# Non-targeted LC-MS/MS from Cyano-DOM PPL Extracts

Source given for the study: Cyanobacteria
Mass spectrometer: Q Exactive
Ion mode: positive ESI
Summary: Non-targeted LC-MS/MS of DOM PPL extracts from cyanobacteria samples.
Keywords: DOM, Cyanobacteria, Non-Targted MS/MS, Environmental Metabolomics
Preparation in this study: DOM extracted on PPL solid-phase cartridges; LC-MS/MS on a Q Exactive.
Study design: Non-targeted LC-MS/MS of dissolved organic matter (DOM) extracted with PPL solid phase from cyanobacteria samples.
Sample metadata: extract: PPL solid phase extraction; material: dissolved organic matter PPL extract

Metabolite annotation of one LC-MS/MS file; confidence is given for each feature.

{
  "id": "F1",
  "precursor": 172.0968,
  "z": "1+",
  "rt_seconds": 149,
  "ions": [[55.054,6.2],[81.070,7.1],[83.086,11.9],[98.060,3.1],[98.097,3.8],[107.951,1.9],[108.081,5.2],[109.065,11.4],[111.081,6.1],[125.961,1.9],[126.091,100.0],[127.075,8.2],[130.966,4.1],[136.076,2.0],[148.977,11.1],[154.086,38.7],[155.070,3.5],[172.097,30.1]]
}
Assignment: Fragment formulas: 154.086 C8H12NO2+, 127.075 C7H11O2+, 126.091 C7H12NO+, 109.065 C7H9O+, 83.086 C6H11+, 81.070 C6H9+. The ion is C8H14NO3+.

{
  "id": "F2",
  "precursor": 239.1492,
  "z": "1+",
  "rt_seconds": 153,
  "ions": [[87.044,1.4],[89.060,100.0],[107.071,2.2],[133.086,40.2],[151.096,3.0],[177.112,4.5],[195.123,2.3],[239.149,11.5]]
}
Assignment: Fragments: 177.112 C8H17O4+, 133.086 C6H13O3+, 89.060 C4H9O2+. The ion is C10H23O6+. Likely class: Organooxygen compounds.

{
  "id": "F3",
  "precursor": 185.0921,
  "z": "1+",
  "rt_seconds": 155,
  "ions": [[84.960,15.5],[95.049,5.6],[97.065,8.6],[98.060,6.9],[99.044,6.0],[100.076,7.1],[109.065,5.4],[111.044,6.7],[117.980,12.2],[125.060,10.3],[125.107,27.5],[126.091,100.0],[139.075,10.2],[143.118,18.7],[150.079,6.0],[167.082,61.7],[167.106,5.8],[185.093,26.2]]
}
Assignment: Fragments: 167.082 C8H11N2O2+, 126.091 C7H12NO+. Ion formula probably C8H13N2O3+.

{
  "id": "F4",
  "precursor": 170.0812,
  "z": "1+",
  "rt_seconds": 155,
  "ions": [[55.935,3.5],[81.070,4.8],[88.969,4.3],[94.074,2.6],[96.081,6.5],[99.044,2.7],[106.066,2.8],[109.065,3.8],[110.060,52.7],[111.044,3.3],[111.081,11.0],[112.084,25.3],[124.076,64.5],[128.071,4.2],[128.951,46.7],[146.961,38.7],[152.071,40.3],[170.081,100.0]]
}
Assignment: Main product ions: 152.071 C8H10NO2+, 124.076 C7H10NO+, 111.081 C7H11O+, 110.060 C6H8NO+. The ion is C8H12NO3+.

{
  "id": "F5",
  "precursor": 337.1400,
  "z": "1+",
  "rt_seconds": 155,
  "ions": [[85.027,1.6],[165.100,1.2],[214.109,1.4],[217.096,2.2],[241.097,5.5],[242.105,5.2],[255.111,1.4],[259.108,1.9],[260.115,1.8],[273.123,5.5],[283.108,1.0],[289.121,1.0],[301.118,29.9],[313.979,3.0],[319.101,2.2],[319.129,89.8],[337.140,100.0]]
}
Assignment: Peaks explained: 319.129 C16H19N2O5+, 301.118 C16H17N2O4+, 273.123 C15H17N2O3+, 241.097 C14H13N2O2+. C16H21N2O6+; most likely C16H20N2O6 as [M+H]+. No structure assigned.

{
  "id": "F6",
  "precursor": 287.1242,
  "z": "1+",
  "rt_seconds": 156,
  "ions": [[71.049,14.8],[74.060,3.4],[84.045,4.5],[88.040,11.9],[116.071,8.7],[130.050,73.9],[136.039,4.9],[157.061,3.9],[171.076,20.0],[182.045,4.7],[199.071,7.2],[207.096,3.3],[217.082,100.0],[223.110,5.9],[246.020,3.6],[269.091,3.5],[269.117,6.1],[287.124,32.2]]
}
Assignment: Peaks explained: 217.082 C8H13N2O5+, 171.076 C7H11N2O3+, 130.050 C5H8NO3+. The ion is C12H19N2O6+.

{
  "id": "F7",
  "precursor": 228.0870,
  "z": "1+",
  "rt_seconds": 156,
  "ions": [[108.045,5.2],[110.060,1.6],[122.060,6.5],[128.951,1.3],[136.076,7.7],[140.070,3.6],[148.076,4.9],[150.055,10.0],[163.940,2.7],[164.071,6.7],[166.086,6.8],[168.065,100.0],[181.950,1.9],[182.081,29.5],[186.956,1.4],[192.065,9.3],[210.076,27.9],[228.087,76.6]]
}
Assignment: Fragments: 210.076 C10H12NO4+, 192.065 C10H10NO3+, 182.081 C9H12NO3+, 168.065 C8H10NO3+, 150.055 C8H8NO2+, 136.076 C8H10NO+. The ion is C10H14NO5+.

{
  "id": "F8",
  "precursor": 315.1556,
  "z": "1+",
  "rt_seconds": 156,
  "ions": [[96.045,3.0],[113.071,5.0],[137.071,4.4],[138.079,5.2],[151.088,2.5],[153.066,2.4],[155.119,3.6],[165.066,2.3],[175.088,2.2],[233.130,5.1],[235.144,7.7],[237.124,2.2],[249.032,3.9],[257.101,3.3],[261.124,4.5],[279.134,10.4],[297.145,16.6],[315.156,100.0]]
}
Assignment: Fragments: 297.145 C14H21N2O5+, 279.134 C14H19N2O4+, 261.124 C14H17N2O3+, 235.144 C13H19N2O2+, 233.130 C13H17N2O2+, 113.071 C5H9N2O+. Ion formula probably C14H23N2O6+.

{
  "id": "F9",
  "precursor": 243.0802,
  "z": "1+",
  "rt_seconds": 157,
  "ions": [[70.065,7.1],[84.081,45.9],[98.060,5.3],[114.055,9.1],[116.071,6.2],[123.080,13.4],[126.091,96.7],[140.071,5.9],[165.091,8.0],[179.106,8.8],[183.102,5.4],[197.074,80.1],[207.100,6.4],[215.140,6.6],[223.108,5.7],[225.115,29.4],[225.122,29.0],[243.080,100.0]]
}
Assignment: The ion is C10H15N2O3S+.

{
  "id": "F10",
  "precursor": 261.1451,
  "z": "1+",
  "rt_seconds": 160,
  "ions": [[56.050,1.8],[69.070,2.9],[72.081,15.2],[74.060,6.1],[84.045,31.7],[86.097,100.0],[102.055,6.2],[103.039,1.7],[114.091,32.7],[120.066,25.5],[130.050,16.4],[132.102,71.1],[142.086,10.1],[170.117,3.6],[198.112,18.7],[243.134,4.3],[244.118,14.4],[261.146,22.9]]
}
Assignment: Neutral losses: C5H7NO3 (pyroglutamic acid) to 132.102. Marker ions: 86.097 leucine/isoleucine immonium. Level 3: C11H20N2O5 | [M+H]+ | gamma-Glutamylleucine or isomer | CC(C)CC(NC(=O)CCC(N)C(=O)O)C(=O)O

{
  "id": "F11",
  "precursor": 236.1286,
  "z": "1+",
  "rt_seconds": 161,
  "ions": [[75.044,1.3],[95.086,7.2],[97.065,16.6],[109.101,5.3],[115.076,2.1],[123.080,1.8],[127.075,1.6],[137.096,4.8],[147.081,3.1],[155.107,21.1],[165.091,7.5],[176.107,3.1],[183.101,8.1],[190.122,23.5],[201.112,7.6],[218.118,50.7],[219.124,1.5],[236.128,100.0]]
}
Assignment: Peaks explained: 218.118 C13H16NO2+, 190.122 C12H16NO+, 155.107 C9H15O2+, 97.065 C6H9O+. C13H18NO3+; most likely C13H17NO3 as [M+H]+. No structure assigned.

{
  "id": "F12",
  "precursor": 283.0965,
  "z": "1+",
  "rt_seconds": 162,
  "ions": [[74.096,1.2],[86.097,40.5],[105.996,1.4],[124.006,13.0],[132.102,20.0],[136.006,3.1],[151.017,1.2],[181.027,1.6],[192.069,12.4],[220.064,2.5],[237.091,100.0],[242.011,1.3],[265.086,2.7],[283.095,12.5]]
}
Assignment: Main product ions: 237.091 C8H17N2O4S+, 132.102 C6H14NO2+, 86.097 C5H12N+. C9H19N2O6S+; most likely C9H18N2O6S as [M+H]+. No structure assigned.
Chance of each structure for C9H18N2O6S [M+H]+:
0.13 CC(C)CC(NC(=O)C(N)CS(=O)(=O)O)C(=O)O (in silico)
0.09 2-[(2-amino-3-sulfopropanoyl)amino]-3-methylpentanoic acid, CCC(C)C(NC(=O)C(N)CS(=O)(=O)O)C(=O)O
0.78 something else

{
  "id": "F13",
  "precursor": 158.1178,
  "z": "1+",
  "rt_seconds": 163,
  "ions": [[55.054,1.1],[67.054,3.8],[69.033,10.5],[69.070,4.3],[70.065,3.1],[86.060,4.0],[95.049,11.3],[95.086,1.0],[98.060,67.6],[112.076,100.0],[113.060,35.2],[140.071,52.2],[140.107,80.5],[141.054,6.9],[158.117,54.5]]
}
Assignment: Main product ions: 140.107 C8H14NO+, 112.076 C6H10NO+. C8H16NO2+; most likely C8H15NO2 as [M+H]+. No structure assigned. Likely class: Pyrrolidines.

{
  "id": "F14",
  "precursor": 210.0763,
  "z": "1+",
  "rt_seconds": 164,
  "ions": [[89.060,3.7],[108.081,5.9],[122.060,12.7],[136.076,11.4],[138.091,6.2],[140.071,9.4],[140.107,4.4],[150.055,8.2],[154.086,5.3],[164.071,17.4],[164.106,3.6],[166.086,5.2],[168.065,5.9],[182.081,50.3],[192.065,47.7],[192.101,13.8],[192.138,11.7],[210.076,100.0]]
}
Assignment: Main product ions: 192.065 C10H10NO3+, 182.081 C9H12NO3+, 164.071 C9H10NO2+, 122.060 C7H8NO+. The ion is C10H12NO4+.

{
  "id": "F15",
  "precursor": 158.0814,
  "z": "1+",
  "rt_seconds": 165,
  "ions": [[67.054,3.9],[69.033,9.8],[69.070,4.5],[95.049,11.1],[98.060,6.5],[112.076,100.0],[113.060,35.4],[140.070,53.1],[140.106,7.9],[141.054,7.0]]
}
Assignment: Main product ions: 141.054 C7H9O3+, 140.070 C7H10NO2+, 113.060 C6H9O2+, 112.076 C6H10NO+, 95.049 C6H7O+, 69.033 C4H5O+. The ion is C7H12NO3+.

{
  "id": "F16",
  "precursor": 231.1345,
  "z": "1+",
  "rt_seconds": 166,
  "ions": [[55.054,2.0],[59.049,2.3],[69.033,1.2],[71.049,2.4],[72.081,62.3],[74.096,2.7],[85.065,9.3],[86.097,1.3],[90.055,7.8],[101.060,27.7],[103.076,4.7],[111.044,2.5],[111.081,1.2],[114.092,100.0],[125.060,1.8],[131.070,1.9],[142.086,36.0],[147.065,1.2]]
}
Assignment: Assigned ions: 114.092 C6H12NO+, 72.081 C4H10N+. C10H19N2O4+; most likely C10H18N2O4 as [M+H]+. No structure assigned.

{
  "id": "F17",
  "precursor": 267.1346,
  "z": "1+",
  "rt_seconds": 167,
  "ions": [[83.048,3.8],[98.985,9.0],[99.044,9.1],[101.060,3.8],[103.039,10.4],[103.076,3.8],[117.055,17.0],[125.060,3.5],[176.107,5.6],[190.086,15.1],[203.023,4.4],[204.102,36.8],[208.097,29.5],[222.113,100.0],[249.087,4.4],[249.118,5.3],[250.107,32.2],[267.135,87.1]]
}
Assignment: Assigned ions: 250.107 C13H16NO4+, 222.113 C12H16NO3+, 208.097 C11H14NO3+, 204.102 C12H14NO2+, 190.086 C11H12NO2+, 117.055 C5H9O3+. The ion is C13H19N2O4+.

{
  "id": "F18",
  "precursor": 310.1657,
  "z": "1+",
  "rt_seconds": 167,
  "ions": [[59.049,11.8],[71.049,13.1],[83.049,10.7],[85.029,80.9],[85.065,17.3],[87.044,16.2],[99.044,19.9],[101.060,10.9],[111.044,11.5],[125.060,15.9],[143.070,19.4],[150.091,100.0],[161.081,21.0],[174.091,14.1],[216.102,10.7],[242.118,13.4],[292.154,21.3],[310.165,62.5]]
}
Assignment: Assigned ions: 150.091 C9H12NO+, 85.029 C4H5O2+. The ion is C16H24NO5+.

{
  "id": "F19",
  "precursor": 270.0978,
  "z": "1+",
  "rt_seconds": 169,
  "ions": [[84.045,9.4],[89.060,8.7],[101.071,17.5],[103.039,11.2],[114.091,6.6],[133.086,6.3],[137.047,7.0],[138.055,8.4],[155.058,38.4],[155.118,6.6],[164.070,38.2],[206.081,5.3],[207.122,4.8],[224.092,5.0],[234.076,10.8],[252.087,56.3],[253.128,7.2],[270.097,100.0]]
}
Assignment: Assigned ions: 252.087 C12H14NO5+, 234.076 C12H12NO4+, 164.070 C9H10NO2+, 103.039 C4H7O3+, 89.060 C4H9O2+, 84.045 C4H6NO+. C12H16NO6+; most likely C12H15NO6 as [M+H]+. No structure assigned.

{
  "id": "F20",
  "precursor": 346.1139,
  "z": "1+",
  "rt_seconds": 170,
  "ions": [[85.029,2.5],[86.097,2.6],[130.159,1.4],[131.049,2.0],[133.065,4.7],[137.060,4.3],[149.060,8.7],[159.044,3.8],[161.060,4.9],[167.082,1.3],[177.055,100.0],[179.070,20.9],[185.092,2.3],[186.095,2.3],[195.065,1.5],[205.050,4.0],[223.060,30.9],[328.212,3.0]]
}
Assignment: Main product ions: 223.060 C11H11O5+, 179.070 C10H11O3+, 177.055 C10H9O3+, 149.060 C9H9O2+. The ion is C14H20NO9+.

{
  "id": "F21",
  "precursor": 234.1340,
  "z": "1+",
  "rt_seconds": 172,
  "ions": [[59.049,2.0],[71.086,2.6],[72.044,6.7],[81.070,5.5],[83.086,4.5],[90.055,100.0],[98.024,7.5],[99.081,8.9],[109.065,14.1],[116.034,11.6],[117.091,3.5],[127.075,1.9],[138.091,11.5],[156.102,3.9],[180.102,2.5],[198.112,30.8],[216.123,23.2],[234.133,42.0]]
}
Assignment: Fragment formulas: 198.112 C10H16NO3+, 90.055 C3H8NO2+. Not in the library, but it fragments like pantothenic acid (CC(C)(CO)C(O)C(=O)NCCC(=O)O) offset by +14.0157 = +CH2. 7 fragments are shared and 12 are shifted. So [M+H]+ of C10H19NO5. The link is tentative.

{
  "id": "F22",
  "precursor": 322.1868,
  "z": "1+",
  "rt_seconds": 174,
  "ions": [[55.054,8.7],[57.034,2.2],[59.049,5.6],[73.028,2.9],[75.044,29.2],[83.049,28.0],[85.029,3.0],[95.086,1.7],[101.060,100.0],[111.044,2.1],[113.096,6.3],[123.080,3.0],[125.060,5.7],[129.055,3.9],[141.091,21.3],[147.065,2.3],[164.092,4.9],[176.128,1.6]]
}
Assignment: Main product ions: 141.091 C8H13O2+, 101.060 C5H9O2+, 83.049 C5H7O+, 75.044 C3H7O2+. C14H28NO7+; most likely C14H24O7 as [M+NH4]+. No structure assigned.

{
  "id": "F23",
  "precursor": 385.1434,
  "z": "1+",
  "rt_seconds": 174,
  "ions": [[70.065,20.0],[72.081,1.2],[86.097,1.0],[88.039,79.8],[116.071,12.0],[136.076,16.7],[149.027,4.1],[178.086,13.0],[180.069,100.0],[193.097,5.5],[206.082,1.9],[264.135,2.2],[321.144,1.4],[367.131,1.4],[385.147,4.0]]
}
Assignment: Main product ions: 180.069 C6H14NO3S+, 88.039 C3H6NO2+, 70.065 C4H8N+. C17H25N2O6S+; most likely C17H24N2O6S as [M+H]+. No structure assigned. Likely class: Carboxylic acids and derivatives.
Chance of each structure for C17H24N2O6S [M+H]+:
0.10 CC(=O)NC(Cc1ccc(O)cc1)C(=O)N(C)C(CC[S+](C)[O-])C(=O)O (in silico)
0.90 something else

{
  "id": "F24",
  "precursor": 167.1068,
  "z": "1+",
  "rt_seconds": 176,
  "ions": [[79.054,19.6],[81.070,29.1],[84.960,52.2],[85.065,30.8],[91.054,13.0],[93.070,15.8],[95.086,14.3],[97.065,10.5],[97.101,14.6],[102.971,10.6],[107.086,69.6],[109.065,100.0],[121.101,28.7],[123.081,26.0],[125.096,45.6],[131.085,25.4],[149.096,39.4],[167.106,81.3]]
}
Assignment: Main product ions: 125.096 C8H13O+, 109.065 C7H9O+, 107.086 C8H11+. The ion is C10H15O2+.

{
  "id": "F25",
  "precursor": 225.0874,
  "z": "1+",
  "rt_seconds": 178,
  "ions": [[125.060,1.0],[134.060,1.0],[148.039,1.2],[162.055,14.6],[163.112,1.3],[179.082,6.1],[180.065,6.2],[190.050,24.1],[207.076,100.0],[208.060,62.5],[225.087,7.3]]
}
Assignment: Peaks explained: 208.060 C10H10NO4+, 207.076 C10H11N2O3+. The ion is C10H13N2O4+.

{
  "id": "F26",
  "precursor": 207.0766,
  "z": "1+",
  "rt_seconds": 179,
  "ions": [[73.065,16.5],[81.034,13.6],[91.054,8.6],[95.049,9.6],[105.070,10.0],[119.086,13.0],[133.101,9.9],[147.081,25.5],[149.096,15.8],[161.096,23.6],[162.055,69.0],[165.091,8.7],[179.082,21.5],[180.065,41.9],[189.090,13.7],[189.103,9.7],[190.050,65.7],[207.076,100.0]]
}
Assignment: Peaks explained: 190.050 C10H8NO3+, 180.065 C9H10NO3+, 162.055 C9H8NO2+. The ion is C10H11N2O3+.

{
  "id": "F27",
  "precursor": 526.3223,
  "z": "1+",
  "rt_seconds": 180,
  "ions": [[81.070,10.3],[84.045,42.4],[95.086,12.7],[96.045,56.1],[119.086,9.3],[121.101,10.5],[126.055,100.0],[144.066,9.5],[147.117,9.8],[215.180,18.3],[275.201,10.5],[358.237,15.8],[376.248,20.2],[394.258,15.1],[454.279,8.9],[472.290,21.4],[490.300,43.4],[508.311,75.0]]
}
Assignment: Fragments: 508.311 C24H46NO10+, 126.055 C6H8NO2+. Ion formula probably C24H48NO11+.

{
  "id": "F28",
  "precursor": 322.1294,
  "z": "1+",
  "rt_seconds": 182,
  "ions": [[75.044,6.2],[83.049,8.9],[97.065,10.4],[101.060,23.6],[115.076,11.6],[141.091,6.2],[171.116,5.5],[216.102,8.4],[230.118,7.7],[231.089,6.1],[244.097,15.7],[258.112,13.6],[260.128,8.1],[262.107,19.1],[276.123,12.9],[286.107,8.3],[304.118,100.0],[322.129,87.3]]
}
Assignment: Peaks explained: 304.118 C16H18NO5+, 276.123 C15H18NO4+, 262.107 C14H16NO4+, 258.112 C15H16NO3+, 244.097 C14H14NO3+, 101.060 C5H9O2+. C16H20NO6+; most likely C16H19NO6 as [M+H]+. No structure assigned.

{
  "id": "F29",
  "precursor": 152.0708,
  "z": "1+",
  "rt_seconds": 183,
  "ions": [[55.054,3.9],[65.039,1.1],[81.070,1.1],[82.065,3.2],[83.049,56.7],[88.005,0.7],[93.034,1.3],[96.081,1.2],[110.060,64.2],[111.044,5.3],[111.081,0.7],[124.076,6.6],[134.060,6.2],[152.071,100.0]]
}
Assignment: Fragments: 134.060 C8H8NO+, 124.076 C7H10NO+, 111.044 C6H7O2+, 110.060 C6H8NO+, 83.049 C5H7O+, 55.054 C4H7+. The ion is C8H10NO2+.
